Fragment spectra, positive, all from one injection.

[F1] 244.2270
strong (>30%): 62.061 [C2H8NO+]
medium (5-30%): 57.071 [C4H9+] 95.086 [C7H11+] 114.983 170.934 227.200
What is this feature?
N-acylethanolamine; NAE 12:0; C14H29NO2; [M+H]+. The spectrum gives chain length, not branching or attachment site. Retention time: 9.4 min.

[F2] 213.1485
strong (>30%): 111.044 [C6H7O2+] 181.122 [C11H17O2+ (loss of CH4O)]
medium (5-30%): 55.055 [C4H7+] 57.071 [C4H9+] 83.049 [C5H7O+] 93.070 [C7H9+] 95.086 [C7H11+] 107.086 [C8H11+] 125.060 [C7H9O2+ (loss of C5H12O)] 135.080 [C9H11O+ (loss of C3H10O2)] 135.117 [C10H15+ (loss of C2H6O3)] 139.075 [C8H11O2+ (loss of C4H10O)] 145.101 [C11H13+ (loss of CH8O3)] 163.112 [C11H15O+ (loss of CH6O2)]
Which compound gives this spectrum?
Ion C12H21O3+, likely [M+H]+ of C12H20O3; structure open. (p = 0.96). Retention time: 9.4 min.

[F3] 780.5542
strong (>30%): 184.073 [C5H15NO4P+]
medium (5-30%): 86.097 [C5H12N+] 125.000 [C2H6O4P+]
weak (<5%): 60.081 222.933
What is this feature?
Fragments are those of a phosphatidylcholine. Mass fits PC 36:5, C44H78NO8P, as [M+H]+. Retention time: 9.4 min.

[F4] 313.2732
strong (>30%): 57.034 [C3H5O+] 57.071 [C4H9+] 71.086 [C5H11+] 85.102 [C6H13+] 95.086 [C7H11+] 313.273 [precursor]
medium (5-30%): 55.055 [C4H7+] 67.055 [C5H7+] 69.070 [C5H9+] 81.070 [C6H9+] 83.086 [C6H11+] 97.102 [C7H13+] 109.101 [C8H13+] 123.117 [C9H15+]
What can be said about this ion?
Composition C19H37O3+; not identified further. Likely class: Glycerolipids. (p = 1.00). Retention time: 9.7 min.

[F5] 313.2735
strong (>30%): 57.034 [C3H5O+] 57.071 [C4H9+] 71.086 [C5H11+] 85.102 [C6H13+] 95.086 [C7H11+] 313.273 [precursor]
medium (5-30%): 67.055 [C5H7+] 69.070 [C5H9+] 81.070 [C6H9+] 83.086 [C6H11+] 97.102 [C7H13+] 109.102 [C8H13+] 123.117 [C9H15+] 257.247 [C16H33O2+ (loss of C3H4O)]
What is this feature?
Composition C19H37O3+; not identified further. Likely class: Glycerolipids. (p = 1.00). Retention time: 10.2 min.

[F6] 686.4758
strong (>30%): 57.071 [C4H9+] 67.055 [C5H7+] 71.086 [C5H11+] 81.070 [C6H9+] 93.071 [C7H9+] 95.086 [C7H11+] 545.456
medium (5-30%): 69.071 [C5H9+] 79.055 [C6H7+] 85.102 [C6H13+] 107.086 [C8H11+] 109.101 [C8H13+] 121.101 [C9H13+] 211.206 [C14H27O+]
Annotation?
Lipid: PE 32:3 (C37H68NO8P, [M+H]+). Retention time: 10.2 min.

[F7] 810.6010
strong (>30%): 184.073 [C5H15NO4P+]
medium (5-30%): 86.097 [C5H12N+] 120.966 125.000 [C2H6O4P+] 164.008 669.485
weak (<5%): 60.082
Identity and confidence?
PC 38:4, C46H84NO8P, [M+H]+; phosphatidylcholine by its class-specific fragments. Only the total of carbons and double bonds is known. Retention time: 10.3 min.

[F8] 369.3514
strong (>30%): 81.070 [C6H9+] 83.086 [C6H11+] 95.086 [C7H11+] 109.101 [C8H13+] 135.117 [C10H15+] 147.117 [C11H15+] 161.132 [C12H17+] 175.148 [C13H19+] 369.351 [precursor]
medium (5-30%): 69.071 [C5H9+] 107.086 [C8H11+] 123.117 [C9H15+] 133.101 [C10H13+] 149.133 [C11H17+]
Best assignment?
Composition C27H45+; not identified further. Likely class: Steroids and steroid derivatives. (p = 1.00). Retention time: 10.5 min.

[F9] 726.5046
strong (>30%): 86.097 [C5H12N+] 146.982 [C2H5NaO4P+]
medium (5-30%): 57.071 [C4H9+] 67.055 [C5H7+] 69.071 [C5H9+] 71.086 [C5H11+] 81.071 [C6H9+] 83.086 [C6H11+] 85.102 [C6H13+] 95.086 [C7H11+] 184.073 521.456 [C31H62NaO4+] 543.438 667.431 [C35H65NaO8P+ (loss of C3H9N)]
Annotation?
Lipid PC 30:1 (C38H74NO8P, [M+Na]+); chains and positions are not fixed. (p = 0.93). Retention time: 10.6 min.

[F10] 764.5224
strong (>30%): 81.070 [C6H9+] 184.073 [C5H15NO4P+]
medium (5-30%): 67.055 [C5H7+] 69.070 [C5H9+] 79.055 [C6H7+] 86.097 [C5H12N+] 91.055 [C7H7+] 93.070 [C7H9+] 95.086 [C7H11+] 105.070 [C8H9+] 109.101 [C8H13+] 119.086 [C9H11+] 337.274 [C21H37O3+] 623.501
What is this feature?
Composition C43H75NO8P+; not identified further. Likely class: Glycerophospholipids. (p = 0.95). Retention time: 10.7 min.

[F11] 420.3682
strong (>30%): 74.097
medium (5-30%): 57.071 [C4H9+] 71.086 [C5H11+] 149.024 171.138 [C10H19O2+]
weak (<5%): 56.013 82.091 82.898 85.101 193.996
Identity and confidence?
Best ion formula, uncertain: C23H50NO5+. (p = 0.61). Retention time: 10.8 min.

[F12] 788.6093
strong (>30%): 89.060 [C4H9O2+] 133.086 [C6H13O3+]
medium (5-30%): 57.071 [C4H9+] 69.071 [C5H9+] 71.086 [C5H11+] 73.065 [C4H9O+] 74.097 79.055 [C6H7+] 81.071 [C6H9+] 85.102 [C6H13+] 87.045 [C4H7O2+] 117.091 [C6H13O2+] 177.113 [C8H17O4+] 184.073 [C9H12O4+•]
Which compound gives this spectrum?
Ion C40H86NO13+, likely [M+NH4]+ of C40H82O13; structure open. Likely class: Organooxygen compounds. (p = 0.97). Retention time: 11.3 min.
Candidates for C40H82O13 [M+NH4]+, with the chance of each: CCCCCCCCCCCCCCCCOCCOCCOCCOCCOCCOCCOCCOCCOCCOCCOCCOCCO, p=0.30 | something else, p=0.70

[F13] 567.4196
strong (>30%): 81.070 [C6H9+] 93.070 [C7H9+] 95.086 [C7H11+] 105.070 [C8H9+] 107.086 [C8H11+] 109.101 [C8H13+] 119.086 [C9H11+] 121.101 [C9H13+] 131.086 [C10H11+] 133.101 [C10H13+] 145.101 [C11H13+] 147.117 [C11H15+] 157.101 [C12H13+] 159.117 [C12H15+]
Identity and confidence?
Composition C40H55O2+; not identified further. (p = 1.00). Retention time: 11.5 min.

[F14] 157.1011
strong (>30%): 142.078 [C11H10+•] 157.101 [precursor]
medium (5-30%): 129.070 [C10H9+ (loss of C2H4)]
weak (<5%): 101.116 141.070 [C11H9+ (loss of CH4)]
Annotation?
Composition C12H13+; not identified further. (p = 1.00). Retention time: 11.5 min.

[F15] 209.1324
strong (>30%): 194.109 [C15H14+•] 209.133 [precursor]
medium (5-30%): 117.960 167.086 [C13H11+ (loss of C3H6)] 179.085 [C14H11+ (loss of C2H6)] 181.102 [C14H13+ (loss of C2H4)]
weak (<5%): 135.971 180.093
Which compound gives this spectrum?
Composition C16H17+; not identified further. (p = 0.99). Retention time: 11.5 min.

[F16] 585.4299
strong (>30%): 81.070 93.070 [C7H9+] 105.070 [C8H9+] 107.086 [C8H11+] 109.102 [C8H13+] 119.086 [C9H11+] 121.101 [C9H13+] 131.086 [C10H11+] 133.101 [C10H13+] 145.101 [C11H13+] 147.117 [C11H15+] 157.102 [C12H13+] 159.117 [C12H15+] 167.107
Which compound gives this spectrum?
Tentative: Antheraxanthin (C40H56O3, [M+H]+), CC(C=CC=C(C)C=CC1=C(C)CC(O)CC1(C)C)=CC=CC=C(C)C=CC=C(C)C=CC12OC1(C)CC(O)CC2(C)C, or a close isomer. (Lipids and lipid-like molecules / Prenol lipids). Retention time: 11.7 min.

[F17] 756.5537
strong (>30%): 184.073 [C5H15NO4P+]
medium (5-30%): 74.097 [C4H12N+] 86.097 [C5H12N+] 125.000 [C2H6O4P+]
weak (<5%): 60.081 303.337 333.718
Identity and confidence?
Lipid: PC 34:3 (C42H78NO8P, [M+H]+). Retention time: 12.0 min.

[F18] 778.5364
strong (>30%): 86.097 [C5H12N+] 146.982 [C2H5NaO4P+] 595.469
medium (5-30%): 57.071 [C4H9+] 67.055 [C5H7+] 79.054 [C6H7+] 81.071 [C6H9+] 93.070 [C7H9+] 95.086 [C7H11+] 140.027 184.073 303.336 573.487 [C35H66NaO4+] 719.455
Identity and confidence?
Ion C42H78NNaO8P+, likely [M+Na]+ of C42H78NO8P; structure open. Likely class: Glycerophospholipids. (p = 0.94). Retention time: 13.2 min.

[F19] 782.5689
strong (>30%): 184.073
medium (5-30%): 86.097 [C5H12N+] 125.000 146.982 [C2H5NaO4P+] 662.453
weak (<5%): 57.071 60.081 [C3H10N+] 69.071 81.070 124.938 167.979 330.317 [C23H40N+] 354.079 684.295
What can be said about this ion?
Composition C42H82NNaO8P+; not identified further. (p = 0.95). Retention time: 13.6 min.

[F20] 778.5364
strong (>30%): 86.097 [C5H12N+] 146.982 [C2H5NaO4P+] 595.471
medium (5-30%): 57.071 [C4H9+] 67.055 [C5H7+] 69.071 [C5H9+] 71.074 81.071 [C6H9+] 93.070 [C7H9+] 95.087 [C7H11+] 184.073 303.347 573.489 778.542 [precursor]
What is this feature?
Ion C42H78NNaO8P+, likely [M+Na]+ of C42H78NO8P; structure open. Likely class: Glycerophospholipids. (p = 0.91). Retention time: 13.8 min.

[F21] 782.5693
strong (>30%): 184.073
medium (5-30%): 86.097 [C5H12N+] 125.000 146.982 [C2H5NaO4P+] 599.499
weak (<5%): 57.070 60.082 83.086 104.107 219.093 303.334 343.404 604.141 723.490
Best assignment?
Composition C42H82NNaO8P+; not identified further. Likely class: Glycerophospholipids. (p = 0.95). Retention time: 13.9 min.

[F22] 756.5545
strong (>30%): 184.073 [C5H15NO4P+]
medium (5-30%): 86.097 [C5H12N+] 125.000 [C2H6O4P+]
weak (<5%): 60.081 303.315
What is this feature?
PC 34:3, C42H78NO8P, [M+H]+; phosphatidylcholine by its class-specific fragments. Retention time: 14.3 min.

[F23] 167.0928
strong (>30%): 125.082 [C5H9N4+ (loss of C2H2O)]
medium (5-30%): 109.077 [C6H9N2+ (loss of CH2N2O)] 111.092 [C6H11N2+ (loss of CN2O)] 150.103 167.093 [precursor]
weak (<5%): 82.066 93.070 107.086 110.084 117.960 122.071 124.087 139.123 143.968
What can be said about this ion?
Ion C7H11N4O+, likely [M+H]+ of C7H10N4O; structure open. (p = 0.91). Retention time: 14.4 min.

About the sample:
Sample origin: Porphyra
Instrument: Q Exactive HF
Preparation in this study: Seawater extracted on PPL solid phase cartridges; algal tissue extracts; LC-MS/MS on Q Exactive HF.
Material: algal tissue extract
Setting: kelp forest site 2
Dataset: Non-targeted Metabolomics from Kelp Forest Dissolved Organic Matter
